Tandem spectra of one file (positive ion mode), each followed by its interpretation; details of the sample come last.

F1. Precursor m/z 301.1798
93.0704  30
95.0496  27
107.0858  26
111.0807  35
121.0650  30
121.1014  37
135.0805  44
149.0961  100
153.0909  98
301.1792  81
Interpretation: The ion is C19H25O3+. Confidence 1.00. Elutes at 407 s.
Fragment ions: 93.0704 C7H9+; 95.0496 C6H7O+; 107.0858 C8H11+; 111.0807 C7H11O+; 121.0650 C8H9O+; 153.0909 C9H13O2+; 301.1792 C19H25O3+ precursor

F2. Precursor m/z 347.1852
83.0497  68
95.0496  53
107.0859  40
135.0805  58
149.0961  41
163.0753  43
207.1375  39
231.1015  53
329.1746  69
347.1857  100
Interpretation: The ion is C20H27O5+. Confidence 1.00. Elutes at 422 s.
Fragment ions: 83.0497 C5H7O+; 95.0496 C6H7O+; 107.0859 C8H11+; 163.0753 C10H11O2+; 207.1375 C13H19O2+; 231.1015 C14H15O3+; 329.1746 C20H25O4+ (H2O lost); 347.1857 C20H27O5+ precursor

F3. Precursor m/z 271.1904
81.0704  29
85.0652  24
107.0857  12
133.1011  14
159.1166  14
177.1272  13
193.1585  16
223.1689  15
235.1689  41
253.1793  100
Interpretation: Likely formula C15H26O4 ([M+H]+, ion C15H27O4+). Confidence 0.94. Elutes at 410 s.
Fragment ions: 81.0704 C6H9+; 85.0652 C5H9O+; 107.0857 C8H11+; 159.1166 C12H15+; 177.1272 C12H17O+ (C3H10O3 lost); 193.1585 C13H21O+ (C2H6O3 lost); 223.1689 C14H23O2+ (CH4O2 lost); 235.1689 C15H23O2+ (2 H2O lost); 253.1793 C15H25O3+ (H2O lost)

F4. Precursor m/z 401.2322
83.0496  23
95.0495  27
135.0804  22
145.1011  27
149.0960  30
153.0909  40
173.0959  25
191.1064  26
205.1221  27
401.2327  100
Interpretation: The ion is C24H33O5+. Confidence 1.00. Elutes at 419 s.
Fragment ions: 83.0496 C5H7O+; 95.0495 C6H7O+; 153.0909 C9H13O2+; 173.0959 C12H13O+; 191.1064 C12H15O2+; 205.1221 C13H17O2+; 401.2327 C24H33O5+ precursor

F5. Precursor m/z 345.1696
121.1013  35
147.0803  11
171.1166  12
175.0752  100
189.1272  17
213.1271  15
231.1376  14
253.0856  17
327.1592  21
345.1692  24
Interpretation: The ion is C20H25O5+. Confidence 1.00. Elutes at 422 s.
Fragment ions: 147.0803 C10H11O+; 171.1166 C13H15+; 175.0752 C11H11O2+; 189.1272 C13H17O+; 213.1271 C15H17O+; 231.1376 C15H19O2+; 327.1592 C20H23O4+ (H2O lost); 345.1692 C20H25O5+ precursor

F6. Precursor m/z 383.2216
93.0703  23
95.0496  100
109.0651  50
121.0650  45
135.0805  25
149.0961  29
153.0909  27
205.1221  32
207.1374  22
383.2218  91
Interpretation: The ion is C24H31O4+. Confidence 1.00. Elutes at 426 s.
Fragment ions: 93.0703 C7H9+; 95.0496 C6H7O+; 109.0651 C7H9O+; 121.0650 C8H9O+; 153.0909 C9H13O2+; 205.1221 C13H17O2+; 207.1374 C13H19O2+; 383.2218 C24H31O4+ precursor

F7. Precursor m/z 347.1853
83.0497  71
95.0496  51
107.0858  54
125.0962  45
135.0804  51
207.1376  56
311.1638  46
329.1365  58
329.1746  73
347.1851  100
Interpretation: The ion is C20H27O5+. Confidence 1.00. Elutes at 411 s.
Fragment ions: 83.0497 C5H7O+; 95.0496 C6H7O+; 107.0858 C8H11+; 125.0962 C8H13O+; 207.1376 C13H19O2+; 311.1638 C20H23O3+ (2 H2O lost); 329.1746 C20H25O4+ (H2O lost); 347.1851 C20H27O5+ precursor

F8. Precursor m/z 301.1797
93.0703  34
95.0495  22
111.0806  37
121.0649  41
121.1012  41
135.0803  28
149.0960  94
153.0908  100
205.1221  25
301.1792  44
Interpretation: The ion is C19H25O3+. Confidence 1.00. Elutes at 426 s.
Fragment ions: 93.0703 C7H9+; 95.0495 C6H7O+; 111.0806 C7H11O+; 121.0649 C8H9O+; 153.0908 C9H13O2+; 205.1221 C13H17O2+ (C6H8O lost); 301.1792 C19H25O3+ precursor

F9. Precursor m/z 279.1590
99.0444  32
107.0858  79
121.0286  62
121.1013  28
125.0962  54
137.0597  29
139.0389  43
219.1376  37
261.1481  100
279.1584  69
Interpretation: The ion is C16H23O4+. Confidence 1.00. Elutes at 423 s.
Fragment ions: 99.0444 C5H7O2+; 107.0858 C8H11+; 121.0286 C7H5O2+; 125.0962 C8H13O+; 137.0597 C8H9O2+; 139.0389 C7H7O3+; 219.1376 C14H19O2+ (C2H4O2 lost); 261.1481 C16H21O3+ (H2O lost); 279.1584 C16H23O4+ precursor

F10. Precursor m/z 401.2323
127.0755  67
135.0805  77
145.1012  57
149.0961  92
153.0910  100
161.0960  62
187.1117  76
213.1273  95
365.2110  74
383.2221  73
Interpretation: The ion is C24H33O5+. Confidence 1.00. Elutes at 408 s.
Fragment ions: 127.0755 C7H11O2+; 153.0910 C9H13O2+; 161.0960 C11H13O+; 187.1117 C13H15O+; 213.1273 C15H17O+; 365.2110 C24H29O3+ (2 H2O lost); 383.2221 C24H31O4+ (H2O lost)

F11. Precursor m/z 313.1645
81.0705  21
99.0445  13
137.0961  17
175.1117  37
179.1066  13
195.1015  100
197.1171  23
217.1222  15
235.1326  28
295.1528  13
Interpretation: Likely formula C16H24O6 ([M+H]+, ion C16H25O6+). Confidence 0.92. Elutes at 412 s.
Fragment ions: 81.0705 C6H9+; 99.0445 C5H7O2+; 137.0961 C9H13O+; 175.1117 C12H15O+; 179.1066 C11H15O2+; 195.1015 C11H15O3+; 197.1171 C11H17O3+; 217.1222 C14H17O2+ (C2H8O4 lost); 235.1326 C14H19O3+ (C2H6O3 lost)

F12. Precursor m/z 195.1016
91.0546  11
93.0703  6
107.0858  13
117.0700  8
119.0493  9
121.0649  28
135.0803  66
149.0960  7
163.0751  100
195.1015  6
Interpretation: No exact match. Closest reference: Vanylglycol, COc1cc(C(O)CO)ccc1O ([M+H-H2O]+ 167.0703), shifted by +28.0313 (+C2H4). 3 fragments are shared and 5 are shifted. Ion formula C11H15O3+. The link is tentative. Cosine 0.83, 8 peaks. Elutes at 420 s.
Fragment ions: 91.0546 C7H7+; 107.0858 C8H11+ (C3H4O3 lost); 121.0649 C8H9O+ (C3H6O2 lost); 163.0751 C10H11O2+ (CH4O lost); 195.1015 C11H15O3+ precursor

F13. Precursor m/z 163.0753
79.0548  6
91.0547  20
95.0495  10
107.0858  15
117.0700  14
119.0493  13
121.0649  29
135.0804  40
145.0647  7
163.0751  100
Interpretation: The ion is C10H11O2+. Confidence 1.00. Elutes at 424 s.
Fragment ions: 79.0548 C6H7+ (C4H4O2 lost); 91.0547 C7H7+ (C3H4O2 lost); 95.0495 C6H7O+ (C4H4O lost); 107.0858 C8H11+ (C2O2 lost); 117.0700 C9H9+ (CH2O2 lost); 119.0493 C8H7O+ (C2H4O lost); 121.0649 C8H9O+ (C2H2O lost); 145.0647 C10H9O+ (H2O lost); 163.0751 C10H11O2+ precursor

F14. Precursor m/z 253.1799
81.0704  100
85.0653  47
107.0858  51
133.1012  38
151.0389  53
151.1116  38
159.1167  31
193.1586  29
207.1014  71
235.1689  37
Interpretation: The ion is C15H25O3+. Confidence 1.00. Elutes at 410 s.
Fragment ions: 81.0704 C6H9+; 85.0653 C5H9O+; 107.0858 C8H11+; 151.1116 C10H15O+; 159.1167 C12H15+ (C3H10O3 lost); 193.1586 C13H21O+ (C2H4O2 lost); 235.1689 C15H23O2+ (H2O lost)

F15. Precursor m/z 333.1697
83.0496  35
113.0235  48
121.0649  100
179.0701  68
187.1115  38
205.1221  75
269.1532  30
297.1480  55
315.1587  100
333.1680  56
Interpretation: The ion is C19H25O5+. Confidence 1.00. Elutes at 412 s.
Fragment ions: 83.0496 C5H7O+; 113.0235 C5H5O3+; 121.0649 C8H9O+; 179.0701 C10H11O3+; 187.1115 C13H15O+; 205.1221 C13H17O2+; 269.1532 C18H21O2+ (CH2O2 + H2O lost); 297.1480 C19H21O3+ (2 H2O lost); 315.1587 C19H23O4+ (H2O lost); 333.1680 C19H25O5+ precursor

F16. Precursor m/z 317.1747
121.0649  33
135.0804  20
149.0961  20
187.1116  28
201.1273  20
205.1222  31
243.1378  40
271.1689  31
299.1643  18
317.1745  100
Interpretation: The ion is C19H25O4+. Confidence 0.99. Elutes at 416 s.
Fragment ions: 121.0649 C8H9O+; 187.1116 C13H15O+; 201.1273 C14H17O+; 205.1222 C13H17O2+; 243.1378 C16H19O2+ (C3H6O2 lost); 271.1689 C18H23O2+ (CH2O2 lost); 299.1643 C19H23O3+ (H2O lost); 317.1745 C19H25O4+ precursor

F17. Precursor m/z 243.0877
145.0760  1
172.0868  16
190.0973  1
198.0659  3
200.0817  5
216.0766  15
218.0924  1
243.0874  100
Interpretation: [M+H]+ of lumichrome (C12H10N4O2); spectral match. c1(=O)[nH]c(=O)c2nc3cc(C)c(C)cc3nc2[nH]1 Isomers are not excluded. Belongs to Pteridines and derivatives. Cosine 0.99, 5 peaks. Elutes at 412 s.
Fragment ions: 172.0868 C10H10N3+ (C2HNO2 lost); 198.0659 C11H8N3O+ (CH3NO lost); 200.0817 C11H10N3O+ (HNCO lost); 216.0766 C11H10N3O2+ (HCN lost); 243.0874 C12H11N4O2+ precursor

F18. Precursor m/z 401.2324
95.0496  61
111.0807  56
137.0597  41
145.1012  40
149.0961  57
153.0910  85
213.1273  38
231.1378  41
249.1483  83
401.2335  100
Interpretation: The ion is C24H33O5+. Confidence 1.00. Elutes at 428 s.
Fragment ions: 95.0496 C6H7O+; 111.0807 C7H11O+; 137.0597 C8H9O2+; 153.0910 C9H13O2+; 213.1273 C15H17O+; 231.1378 C15H19O2+; 249.1483 C15H21O3+; 401.2335 C24H33O5+ precursor

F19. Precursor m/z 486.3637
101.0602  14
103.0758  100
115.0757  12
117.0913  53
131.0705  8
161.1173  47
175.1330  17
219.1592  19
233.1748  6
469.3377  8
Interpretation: Likely formula C23H48O9 ([M+NH4]+, ion C23H52NO9+). Confidence 0.99. Elutes at 427 s.
Fragment ions: 101.0602 C5H9O2+; 103.0758 C5H11O2+; 115.0757 C6H11O2+; 117.0913 C6H13O2+; 131.0705 C6H11O3+; 161.1173 C8H17O3+; 175.1330 C9H19O3+; 219.1592 C11H23O4+; 233.1748 C12H25O4+; 469.3377 C23H49O9+ (NH3 lost)

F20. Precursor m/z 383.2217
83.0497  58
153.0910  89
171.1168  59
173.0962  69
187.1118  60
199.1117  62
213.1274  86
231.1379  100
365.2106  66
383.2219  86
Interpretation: The ion is C24H31O4+. Confidence 1.00. Elutes at 407 s.
Fragment ions: 83.0497 C5H7O+; 153.0910 C9H13O2+; 171.1168 C13H15+; 173.0962 C12H13O+; 187.1118 C13H15O+; 199.1117 C14H15O+; 213.1274 C15H17O+; 231.1379 C15H19O2+; 365.2106 C24H29O3+ (H2O lost); 383.2219 C24H31O4+ precursor

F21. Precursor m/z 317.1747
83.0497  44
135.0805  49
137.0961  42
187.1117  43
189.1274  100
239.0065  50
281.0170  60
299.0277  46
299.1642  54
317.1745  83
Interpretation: The ion is C19H25O4+. Confidence 1.00. Elutes at 409 s.
Fragment ions: 83.0497 C5H7O+; 137.0961 C9H13O+; 187.1117 C13H15O+; 189.1274 C13H17O+; 299.1642 C19H23O3+ (H2O lost); 317.1745 C19H25O4+ precursor

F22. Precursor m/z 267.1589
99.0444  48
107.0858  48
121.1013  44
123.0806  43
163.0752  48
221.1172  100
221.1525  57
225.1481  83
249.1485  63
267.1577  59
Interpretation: The ion is C15H23O4+. Confidence 1.00. Elutes at 425 s.
Fragment ions: 99.0444 C5H7O2+; 107.0858 C8H11+; 163.0752 C10H11O2+; 221.1172 C13H17O3+ (C2H6O lost); 225.1481 C13H21O3+ (C2H2O lost); 249.1485 C15H21O3+ (H2O lost); 267.1577 C15H23O4+ precursor

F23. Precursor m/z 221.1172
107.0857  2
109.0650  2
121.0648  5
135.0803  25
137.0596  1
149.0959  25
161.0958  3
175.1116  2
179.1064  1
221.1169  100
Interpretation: The ion is C13H17O3+. Confidence 1.00. Elutes at 421 s.
Fragment ions: 107.0857 C8H11+; 109.0650 C7H9O+; 121.0648 C8H9O+; 137.0596 C8H9O2+ (C5H8O lost); 161.0958 C11H13O+ (C2H4O2 lost); 175.1116 C12H15O+ (CH2O2 lost); 179.1064 C11H15O2+ (C2H2O lost); 221.1169 C13H17O3+ precursor

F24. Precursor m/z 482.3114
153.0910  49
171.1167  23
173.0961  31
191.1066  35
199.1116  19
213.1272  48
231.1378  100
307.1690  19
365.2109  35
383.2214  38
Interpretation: Likely formula C26H40O7 ([M+NH4]+, ion C26H44NO7+). Confidence 0.91. Elutes at 406 s.
Fragment ions: 153.0910 C9H13O2+; 171.1167 C13H15+; 173.0961 C12H13O+; 191.1066 C12H15O2+; 199.1116 C14H15O+; 213.1272 C15H17O+; 231.1378 C15H19O2+; 365.2109 C24H29O3+; 383.2214 C24H31O4+ (C2H13NO3 lost)

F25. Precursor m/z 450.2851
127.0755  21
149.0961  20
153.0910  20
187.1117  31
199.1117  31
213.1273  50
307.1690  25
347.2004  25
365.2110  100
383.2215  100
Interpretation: The ion is C25H40NO6+. Confidence 1.00. Elutes at 410 s.
Fragment ions: 127.0755 C7H11O2+; 153.0910 C9H13O2+; 187.1117 C13H15O+; 199.1117 C14H15O+; 213.1273 C15H17O+; 347.2004 C24H27O2+; 365.2110 C24H29O3+ (CH11NO3 lost); 383.2215 C24H31O4+ (CH9NO2 lost)

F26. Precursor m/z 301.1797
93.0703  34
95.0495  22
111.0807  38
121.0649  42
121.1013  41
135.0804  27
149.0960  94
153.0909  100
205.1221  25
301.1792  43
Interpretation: The ion is C19H25O3+. Confidence 1.00. Elutes at 420 s.
Fragment ions: 93.0703 C7H9+; 95.0495 C6H7O+; 111.0807 C7H11O+; 121.0649 C8H9O+; 153.0909 C9H13O2+; 205.1221 C13H17O2+ (C6H8O lost); 301.1792 C19H25O3+ precursor

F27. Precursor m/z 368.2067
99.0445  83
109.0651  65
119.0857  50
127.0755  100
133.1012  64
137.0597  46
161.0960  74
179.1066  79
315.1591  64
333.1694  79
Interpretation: Likely formula C19H26O6 ([M+NH4]+, ion C19H30NO6+). Confidence 1.00. Elutes at 416 s.
Fragment ions: 99.0445 C5H7O2+; 109.0651 C7H9O+; 119.0857 C9H11+; 127.0755 C7H11O2+; 137.0597 C8H9O2+; 161.0960 C11H13O+; 179.1066 C11H15O2+; 315.1591 C19H23O4+ (2 H2O + NH3 lost); 333.1694 C19H25O5+ (H2O + NH3 lost)

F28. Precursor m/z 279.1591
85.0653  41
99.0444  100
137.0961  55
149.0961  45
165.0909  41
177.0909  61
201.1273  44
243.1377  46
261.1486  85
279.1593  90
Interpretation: The ion is C16H23O4+. Confidence 1.00. Elutes at 415 s.
Fragment ions: 85.0653 C5H9O+; 99.0444 C5H7O2+; 137.0961 C9H13O+; 165.0909 C10H13O2+; 177.0909 C11H13O2+; 201.1273 C14H17O+ (C2H6O3 lost); 243.1377 C16H19O2+ (2 H2O lost); 261.1486 C16H21O3+ (H2O lost); 279.1593 C16H23O4+ precursor

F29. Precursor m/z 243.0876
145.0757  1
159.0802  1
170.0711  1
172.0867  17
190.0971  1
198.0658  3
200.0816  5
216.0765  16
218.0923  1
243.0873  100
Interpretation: [M+H]+, C12H10N4O2, Cc1cc2nc3[nH]c(=O)[nH]c(=O)c3nc2cc1C, lumichrome [level 2] Stereochemistry is not determined. Compound class: Organoheterocyclic compounds / Pteridines and derivatives. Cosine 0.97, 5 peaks. Elutes at 424 s.
Fragment ions: 172.0867 C10H10N3+ (C2HNO2 lost); 198.0658 C11H8N3O+ (CH3NO lost); 200.0816 C11H10N3O+ (HNCO lost); 216.0765 C11H10N3O2+ (HCN lost); 243.0873 C12H11N4O2+ precursor

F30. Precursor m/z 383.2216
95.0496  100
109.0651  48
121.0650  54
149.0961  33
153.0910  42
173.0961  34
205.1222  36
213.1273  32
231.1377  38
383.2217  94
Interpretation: The ion is C24H31O4+. Confidence 1.00. Elutes at 420 s.
Fragment ions: 95.0496 C6H7O+; 109.0651 C7H9O+; 121.0650 C8H9O+; 153.0910 C9H13O2+; 173.0961 C12H13O+; 205.1222 C13H17O2+; 213.1273 C15H17O+; 231.1377 C15H19O2+; 383.2217 C24H31O4+ precursor

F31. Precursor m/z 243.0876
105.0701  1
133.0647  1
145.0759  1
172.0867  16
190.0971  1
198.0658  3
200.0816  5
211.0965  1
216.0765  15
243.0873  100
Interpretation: [M+H]+, C12H10N4O2, Cc1cc2nc3[nH]c(=O)[nH]c(=O)c3nc2cc1C, lumichrome [level 2]. Class: Organoheterocyclic compounds / Pteridines and derivatives. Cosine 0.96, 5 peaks. Elutes at 418 s.
Fragment ions: 172.0867 C10H10N3+ (C2HNO2 lost); 198.0658 C11H8N3O+ (CH3NO lost); 200.0816 C11H10N3O+ (HNCO lost); 216.0765 C11H10N3O2+ (HCN lost); 243.0873 C12H11N4O2+ precursor

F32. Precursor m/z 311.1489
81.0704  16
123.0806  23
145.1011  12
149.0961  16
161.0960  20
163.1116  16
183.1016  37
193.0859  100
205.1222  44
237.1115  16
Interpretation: Likely formula C16H22O6 ([M+H]+, ion C16H23O6+). Confidence 0.90. Elutes at 419 s.
Fragment ions: 81.0704 C6H9+; 161.0960 C11H13O+; 163.1116 C11H15O+; 183.1016 C10H15O3+; 193.0859 C11H13O3+; 205.1222 C13H17O2+; 237.1115 C13H17O4+ (C3H6O2 lost)

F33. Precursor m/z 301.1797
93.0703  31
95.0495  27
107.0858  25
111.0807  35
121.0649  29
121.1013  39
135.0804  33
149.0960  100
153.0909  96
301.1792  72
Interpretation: The ion is C19H25O3+. Confidence 1.00. Elutes at 413 s.
Fragment ions: 93.0703 C7H9+; 95.0495 C6H7O+; 107.0858 C8H11+; 111.0807 C7H11O+; 121.0649 C8H9O+; 153.0909 C9H13O2+; 301.1792 C19H25O3+ precursor

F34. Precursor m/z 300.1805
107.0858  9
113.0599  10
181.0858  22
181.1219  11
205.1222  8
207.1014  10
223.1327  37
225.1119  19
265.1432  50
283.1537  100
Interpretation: Likely formula C15H22O5 ([M+NH4]+, ion C15H26NO5+). Confidence 0.99. Elutes at 411 s.
Fragment ions: 107.0858 C8H11+; 113.0599 C6H9O2+; 181.0858 C10H13O3+; 181.1219 C11H17O2+; 205.1222 C13H17O2+ (C2H9NO3 lost); 207.1014 C12H15O3+ (C3H11NO2 lost); 223.1327 C13H19O3+ (C2H7NO2 lost); 225.1119 C12H17O4+ (C3H9NO lost); 265.1432 C15H21O4+ (H2O + NH3 lost); 283.1537 C15H23O5+ (NH3 lost)

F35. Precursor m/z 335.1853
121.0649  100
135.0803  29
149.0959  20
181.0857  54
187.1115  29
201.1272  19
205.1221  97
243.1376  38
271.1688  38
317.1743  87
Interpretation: The ion is C19H27O5+. Confidence 0.99. Elutes at 427 s.
Fragment ions: 121.0649 C8H9O+; 181.0857 C10H13O3+; 187.1115 C13H15O+; 201.1272 C14H17O+; 205.1221 C13H17O2+; 243.1376 C16H19O2+ (C3H8O3 lost); 271.1688 C18H23O2+ (CH2O2 + H2O lost); 317.1743 C19H25O4+ (H2O lost)

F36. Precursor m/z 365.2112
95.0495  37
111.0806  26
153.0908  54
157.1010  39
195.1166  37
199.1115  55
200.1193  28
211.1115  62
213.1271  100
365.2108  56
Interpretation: The ion is C24H29O3+. Confidence 1.00. Elutes at 419 s.
Fragment ions: 95.0495 C6H7O+; 111.0806 C7H11O+; 153.0908 C9H13O2+; 157.1010 C12H13+; 195.1166 C15H15+; 199.1115 C14H15O+; 200.1193 C14H16O+•; 211.1115 C15H15O+; 213.1271 C15H17O+; 365.2108 C24H29O3+ precursor

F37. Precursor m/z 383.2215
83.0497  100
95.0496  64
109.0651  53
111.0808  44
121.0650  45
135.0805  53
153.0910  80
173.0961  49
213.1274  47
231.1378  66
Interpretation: Unassigned. Elutes at 414 s.

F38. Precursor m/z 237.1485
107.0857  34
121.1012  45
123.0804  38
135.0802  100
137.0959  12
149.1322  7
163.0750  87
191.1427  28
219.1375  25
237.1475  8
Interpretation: Likely formula C14H20O3 ([M+H]+, ion C14H21O3+). Class: Prenol lipids. Confidence 0.97. Elutes at 423 s.
Fragment ions: 107.0857 C8H11+; 137.0959 C9H13O+; 149.1322 C11H17+ (C3H4O3 lost); 163.0750 C10H11O2+ (C4H10O lost); 191.1427 C13H19O+ (CH2O2 lost); 219.1375 C14H19O2+ (H2O lost); 237.1475 C14H21O3+ precursor

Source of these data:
Study organism: Bacillariophyta
MS platform: Q Exactive
Preparation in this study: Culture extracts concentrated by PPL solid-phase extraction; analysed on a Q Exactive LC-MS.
Sample metadata: extract: PPL solid-phase extraction
Data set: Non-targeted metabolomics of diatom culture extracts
